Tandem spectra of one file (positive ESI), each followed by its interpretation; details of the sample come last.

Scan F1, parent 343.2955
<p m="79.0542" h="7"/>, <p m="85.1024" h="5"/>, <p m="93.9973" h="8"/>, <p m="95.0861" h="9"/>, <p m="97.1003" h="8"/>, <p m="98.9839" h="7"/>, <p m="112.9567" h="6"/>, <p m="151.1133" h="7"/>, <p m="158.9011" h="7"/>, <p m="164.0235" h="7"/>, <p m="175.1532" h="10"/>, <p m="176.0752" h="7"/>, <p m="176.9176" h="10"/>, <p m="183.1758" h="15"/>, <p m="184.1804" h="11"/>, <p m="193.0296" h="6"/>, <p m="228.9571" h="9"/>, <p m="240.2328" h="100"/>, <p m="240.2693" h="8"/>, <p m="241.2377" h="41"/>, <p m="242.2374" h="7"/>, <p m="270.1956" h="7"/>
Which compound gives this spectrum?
Ion formula C19H39N2O3+; adduct and structure open. Class: Carboxylic acids and derivatives. RT = 5.4 min.
Assigned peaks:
- 240.2693: C16H34N+ loss of C3H5NO3
- 240.2328: C15H30NO+ loss of C4H9NO2
- 183.1758: C12H23O+ loss of C7H16N2O2
- 97.1003: C7H13+
- 95.0861: C7H11+
- 85.1024: C6H13+
- 79.0542: C6H7+

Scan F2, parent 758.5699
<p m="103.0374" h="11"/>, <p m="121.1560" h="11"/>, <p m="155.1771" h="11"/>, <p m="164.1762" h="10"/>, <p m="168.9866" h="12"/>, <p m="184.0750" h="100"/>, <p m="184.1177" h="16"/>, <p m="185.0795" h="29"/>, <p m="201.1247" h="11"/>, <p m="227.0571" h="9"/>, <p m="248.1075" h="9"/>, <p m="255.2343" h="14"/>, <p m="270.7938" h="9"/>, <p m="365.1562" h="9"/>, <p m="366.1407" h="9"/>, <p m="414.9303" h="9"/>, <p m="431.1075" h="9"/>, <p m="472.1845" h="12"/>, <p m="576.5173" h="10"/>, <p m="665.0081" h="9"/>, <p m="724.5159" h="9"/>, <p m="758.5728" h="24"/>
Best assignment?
Fragments are those of a phosphatidylcholine. Mass fits PC 34:2, C42H80NO8P, as [M+H]+. RT = 7.1 min.
Assigned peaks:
- 758.5728: C42H81NO8P+ (precursor)
- 248.1075: C17H14NO+

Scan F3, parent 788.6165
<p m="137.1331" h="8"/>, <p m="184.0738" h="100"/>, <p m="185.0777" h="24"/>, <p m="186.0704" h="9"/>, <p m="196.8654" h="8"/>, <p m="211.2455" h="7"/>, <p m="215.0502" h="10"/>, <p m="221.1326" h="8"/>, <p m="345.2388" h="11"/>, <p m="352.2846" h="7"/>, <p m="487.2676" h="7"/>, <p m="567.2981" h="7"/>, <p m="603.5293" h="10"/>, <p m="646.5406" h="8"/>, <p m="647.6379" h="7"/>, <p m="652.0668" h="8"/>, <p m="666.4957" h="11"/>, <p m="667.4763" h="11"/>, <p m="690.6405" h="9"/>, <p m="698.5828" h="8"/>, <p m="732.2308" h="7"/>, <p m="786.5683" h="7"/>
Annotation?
[M+H]+ of PC 36:1, C44H86NO8P (rule-based lipid annotation). RT = 7.5 min.
Assigned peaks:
- 698.5828: C41H81NO5P+ loss of C3H6O3
- 690.6405: C44H84NO4+ loss of H3PO4
- 647.6379: C43H83O3+ loss of CH4NO5P
- 352.2846: C21H38NO3+
- 221.1326: C17H17+
- 184.0738: C5H15NO4P+
- 137.1331: C10H17+

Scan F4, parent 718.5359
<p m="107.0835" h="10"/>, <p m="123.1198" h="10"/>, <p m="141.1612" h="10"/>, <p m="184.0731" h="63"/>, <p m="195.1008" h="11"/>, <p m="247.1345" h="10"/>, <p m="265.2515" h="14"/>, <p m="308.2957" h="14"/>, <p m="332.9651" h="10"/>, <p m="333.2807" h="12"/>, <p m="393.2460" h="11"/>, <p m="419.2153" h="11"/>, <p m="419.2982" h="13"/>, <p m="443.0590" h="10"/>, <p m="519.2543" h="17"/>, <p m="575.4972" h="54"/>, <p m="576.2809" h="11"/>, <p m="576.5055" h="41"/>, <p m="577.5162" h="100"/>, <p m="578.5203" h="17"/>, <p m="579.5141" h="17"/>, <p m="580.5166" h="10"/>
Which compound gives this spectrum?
Ion formula C39H77NO8P+; adduct and structure open. Class: Glycerophospholipids. RT = 8.2 min.
Assigned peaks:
- 577.5162: C37H69O4+ loss of C2H8NO4P
- 333.2807: C22H37O2+
- 308.2957: C20H38NO+
- 265.2515: C18H33O+
- 247.1345: C15H19O3+
- 195.1008: C11H15O3+
- 184.0731: C5H15NO4P+

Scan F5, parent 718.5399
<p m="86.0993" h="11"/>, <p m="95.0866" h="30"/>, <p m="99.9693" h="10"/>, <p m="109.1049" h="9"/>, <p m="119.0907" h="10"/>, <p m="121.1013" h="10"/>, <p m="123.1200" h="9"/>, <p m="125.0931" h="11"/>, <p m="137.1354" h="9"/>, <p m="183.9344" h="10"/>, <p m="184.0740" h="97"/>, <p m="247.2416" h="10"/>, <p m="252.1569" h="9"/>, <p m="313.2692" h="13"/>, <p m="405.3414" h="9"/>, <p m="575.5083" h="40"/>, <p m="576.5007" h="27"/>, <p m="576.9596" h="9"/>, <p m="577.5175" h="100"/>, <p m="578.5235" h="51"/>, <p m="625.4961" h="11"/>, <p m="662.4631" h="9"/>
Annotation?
Ion formula C39H77NO8P+; adduct and structure open. Class: Glycerophospholipids. RT = 8.8 min.
Assigned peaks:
- 625.4961: C37H70O5P+ loss of C2H7NO3
- 578.5235: C33H73NO4P+ loss of C6H4O4
- 577.5175: C37H69O4+ loss of C2H8NO4P
- 576.5007: C36H66NO4+ loss of C3H11O4P
- 575.5083: C37H67O4+ loss of C2H10NO4P
- 247.2416: C18H31+
- 184.0740: C5H15NO4P+
- 121.1013: C9H13+
- 95.0866: C7H11+

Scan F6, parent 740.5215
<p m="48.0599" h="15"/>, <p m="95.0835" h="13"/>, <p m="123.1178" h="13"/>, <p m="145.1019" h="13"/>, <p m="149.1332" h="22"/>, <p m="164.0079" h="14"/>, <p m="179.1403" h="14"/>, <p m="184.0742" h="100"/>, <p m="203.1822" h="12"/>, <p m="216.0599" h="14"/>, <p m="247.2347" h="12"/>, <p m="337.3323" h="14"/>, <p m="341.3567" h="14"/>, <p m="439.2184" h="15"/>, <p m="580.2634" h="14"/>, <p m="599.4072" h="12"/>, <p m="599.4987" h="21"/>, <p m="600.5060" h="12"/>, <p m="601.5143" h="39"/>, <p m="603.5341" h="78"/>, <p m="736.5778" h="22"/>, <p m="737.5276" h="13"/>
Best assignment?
Ion formula C39H76NNaO8P+; adduct and structure open. Class: Glycerophospholipids. This ion alone may not settle the call. RT = 8.9 min.
Assigned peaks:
- 603.5341: C37H72NaO4+ loss of C2H4NO4P
- 601.5143: C37H70NaO4+ loss of C2H6NO4P
- 600.5060: C33H72NNaO4P+ loss of C6H4O4
- 599.4987: C37H68NaO4+ loss of C2H8NO4P
- 179.1403: C10H20NaO+
- 164.0079: C2H8NNaO4P+
- 149.1332: C11H17+
- 145.1019: C11H13+
- 123.1178: C9H15+

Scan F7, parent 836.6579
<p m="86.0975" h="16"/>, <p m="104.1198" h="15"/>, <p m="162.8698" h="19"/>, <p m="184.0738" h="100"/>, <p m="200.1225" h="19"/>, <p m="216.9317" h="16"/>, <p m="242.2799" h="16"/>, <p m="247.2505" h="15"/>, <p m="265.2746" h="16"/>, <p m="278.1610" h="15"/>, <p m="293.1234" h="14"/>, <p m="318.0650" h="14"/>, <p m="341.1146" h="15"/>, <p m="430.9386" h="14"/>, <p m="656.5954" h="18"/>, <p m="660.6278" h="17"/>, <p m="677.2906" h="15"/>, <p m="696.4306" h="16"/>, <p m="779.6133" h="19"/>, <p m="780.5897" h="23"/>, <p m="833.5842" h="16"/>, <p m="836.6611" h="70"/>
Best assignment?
Precursor ion composition C49H91NO7P+; no structure assigned. RT = 10.0 min.
Assigned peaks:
- 836.6611: C49H91NO7P+ (precursor)
- 780.5897: C45H83NO7P+ loss of C4H8
- 660.6278: C43H82NO3+ loss of C6H9O4P
- 656.5954: C43H78NO3+ loss of C6H13O4P
- 184.0738: C5H15NO4P+
- 86.0975: C5H12N+

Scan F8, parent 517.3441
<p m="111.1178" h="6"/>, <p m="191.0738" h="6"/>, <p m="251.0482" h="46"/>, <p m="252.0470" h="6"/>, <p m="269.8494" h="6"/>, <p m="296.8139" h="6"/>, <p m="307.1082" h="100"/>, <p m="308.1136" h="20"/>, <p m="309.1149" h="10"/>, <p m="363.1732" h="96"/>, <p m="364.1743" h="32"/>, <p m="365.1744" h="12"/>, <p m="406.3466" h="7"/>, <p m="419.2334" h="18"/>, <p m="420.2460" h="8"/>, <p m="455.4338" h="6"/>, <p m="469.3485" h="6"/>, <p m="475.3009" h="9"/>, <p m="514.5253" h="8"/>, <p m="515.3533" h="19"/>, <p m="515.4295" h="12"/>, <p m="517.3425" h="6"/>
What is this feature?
C31H50O4P+; most likely C31H49O4P as [M+H]+. No structure assigned. Class: Organic phosphoric acids and derivatives. RT = 10.3 min.
Chance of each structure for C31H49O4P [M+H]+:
- CC(C)OP(=O)(Oc1ccc(C(C)(C)C)cc1C(C)(C)C)Oc1ccc(C(C)(C)C)cc1C(C)(C)C (in silico) 0.14
- CCCOP(=O)(Oc1ccc(C(C)(C)C)cc1C(C)(C)C)Oc1ccc(C(C)(C)C)cc1C(C)(C)C (in silico) 0.06
- other 0.80
Assigned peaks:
- 517.3425: C31H50O4P+ (precursor)
- 475.3009: C28H44O4P+ loss of C3H6
- 419.2334: C24H36O4P+ loss of C7H14
- 363.1732: C20H28O4P+ loss of C11H22
- 307.1082: C16H20O4P+
- 111.1178: C8H15+

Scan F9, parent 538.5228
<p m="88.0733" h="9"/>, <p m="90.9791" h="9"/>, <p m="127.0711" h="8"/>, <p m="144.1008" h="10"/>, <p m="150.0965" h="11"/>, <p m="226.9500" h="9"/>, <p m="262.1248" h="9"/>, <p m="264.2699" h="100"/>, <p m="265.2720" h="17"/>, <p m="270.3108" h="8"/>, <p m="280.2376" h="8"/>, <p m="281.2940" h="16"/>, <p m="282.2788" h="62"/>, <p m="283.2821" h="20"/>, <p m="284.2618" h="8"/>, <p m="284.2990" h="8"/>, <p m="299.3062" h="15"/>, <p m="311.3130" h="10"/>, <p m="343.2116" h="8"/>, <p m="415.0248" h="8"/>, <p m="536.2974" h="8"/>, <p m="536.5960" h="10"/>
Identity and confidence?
Lipid: Cer 18:1;O2/16:0 (C34H67NO3, [M+H]+). RT = 12.4 min.
Assigned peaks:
- 282.2788: C18H36NO+
- 264.2699: C18H34N+
- 144.1008: C7H14NO2+

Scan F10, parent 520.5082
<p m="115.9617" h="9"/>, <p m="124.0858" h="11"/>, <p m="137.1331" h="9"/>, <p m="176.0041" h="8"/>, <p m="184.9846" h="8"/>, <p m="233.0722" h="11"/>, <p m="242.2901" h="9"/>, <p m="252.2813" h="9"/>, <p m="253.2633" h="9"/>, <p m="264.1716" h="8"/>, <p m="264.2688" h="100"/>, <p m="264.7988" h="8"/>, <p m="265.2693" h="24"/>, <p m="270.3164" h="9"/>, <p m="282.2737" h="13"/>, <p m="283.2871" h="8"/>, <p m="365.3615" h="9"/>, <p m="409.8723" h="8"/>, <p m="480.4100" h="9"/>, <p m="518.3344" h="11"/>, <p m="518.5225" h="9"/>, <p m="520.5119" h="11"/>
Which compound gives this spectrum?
Cer 18:1;O2/16:0, C34H67NO3, [M+H-H2O]+; ceramide by its class-specific fragments. RT = 12.5 min.
Assigned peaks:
- 520.5119: C34H66NO2+ (precursor)
- 270.3164: C18H40N+
- 264.2688: C18H34N+
- 137.1331: C10H17+

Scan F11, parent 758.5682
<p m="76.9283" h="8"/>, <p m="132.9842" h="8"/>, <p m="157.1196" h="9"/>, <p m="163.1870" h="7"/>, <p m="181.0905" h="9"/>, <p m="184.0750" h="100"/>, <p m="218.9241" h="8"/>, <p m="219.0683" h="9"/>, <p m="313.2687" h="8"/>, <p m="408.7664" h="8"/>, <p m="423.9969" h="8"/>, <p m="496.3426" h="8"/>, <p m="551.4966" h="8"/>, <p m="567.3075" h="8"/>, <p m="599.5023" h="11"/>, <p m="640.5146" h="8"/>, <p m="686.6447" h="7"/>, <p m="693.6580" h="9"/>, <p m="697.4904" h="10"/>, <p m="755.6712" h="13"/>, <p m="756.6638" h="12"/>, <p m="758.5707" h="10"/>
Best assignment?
[M+H]+ of PC 34:2, C42H80NO8P (rule-based lipid annotation). RT = 12.7 min.
Assigned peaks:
- 758.5707: C42H81NO8P+ (precursor)
- 599.5023: C39H67O4+ loss of C3H14NO4P
- 496.3426: C24H51NO7P+
- 184.0750: C12H10NO+

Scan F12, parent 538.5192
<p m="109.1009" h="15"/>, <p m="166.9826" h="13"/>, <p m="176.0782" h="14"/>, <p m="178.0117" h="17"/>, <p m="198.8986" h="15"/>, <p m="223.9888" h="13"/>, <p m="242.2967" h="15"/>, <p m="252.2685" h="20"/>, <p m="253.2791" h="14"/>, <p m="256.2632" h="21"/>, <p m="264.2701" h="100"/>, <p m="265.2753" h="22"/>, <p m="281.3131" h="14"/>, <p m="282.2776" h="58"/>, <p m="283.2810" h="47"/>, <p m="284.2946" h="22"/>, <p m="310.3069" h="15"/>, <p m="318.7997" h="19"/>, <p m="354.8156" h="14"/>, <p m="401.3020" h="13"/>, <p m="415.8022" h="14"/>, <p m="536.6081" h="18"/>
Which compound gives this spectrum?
Level 3: Cer 18:1;O2/16:0 | C34H67NO3 | [M+H]+. Double-bond positions are not determined. RT = 13.1 min.
Assigned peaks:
- 284.2946: C18H38NO+
- 282.2776: C18H36NO+
- 264.2701: C18H34N+
- 256.2632: C16H34NO+
- 252.2685: C17H34N+
- 109.1009: C8H13+

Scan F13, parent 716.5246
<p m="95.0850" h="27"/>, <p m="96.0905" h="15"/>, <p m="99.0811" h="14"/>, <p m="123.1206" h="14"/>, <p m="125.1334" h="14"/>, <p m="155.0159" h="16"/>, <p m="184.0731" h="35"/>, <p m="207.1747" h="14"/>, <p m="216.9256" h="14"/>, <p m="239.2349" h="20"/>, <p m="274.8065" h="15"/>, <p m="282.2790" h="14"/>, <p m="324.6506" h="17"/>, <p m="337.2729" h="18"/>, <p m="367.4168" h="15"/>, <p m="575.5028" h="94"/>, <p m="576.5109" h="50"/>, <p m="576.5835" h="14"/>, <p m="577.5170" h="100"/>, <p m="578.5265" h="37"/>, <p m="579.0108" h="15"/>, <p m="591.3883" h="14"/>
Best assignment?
Ion formula C39H75NO8P+; adduct and structure open. Class: Glycerophospholipids. RT = 13.2 min.
Assigned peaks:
- 577.5170: C37H69O4+ loss of C2H6NO4P
- 576.5109: C33H71NO4P+ loss of C6H4O4
- 575.5028: C37H67O4+ loss of C2H8NO4P
- 337.2729: C21H37O3+
- 282.2790: C18H36NO+
- 207.1747: C14H23O+
- 184.0731: C5H15NO4P+
- 125.1334: C9H17+
- 99.0811: C6H11O+
- 95.0850: C7H11+

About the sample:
Species named by the depositors: Homo sapiens
Instrument: maXis
Preparation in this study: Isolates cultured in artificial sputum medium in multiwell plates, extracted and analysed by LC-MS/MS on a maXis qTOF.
Sample: medium: artificial sputum medium; material: culture
Title: CF Strains ASM Media
MassIVE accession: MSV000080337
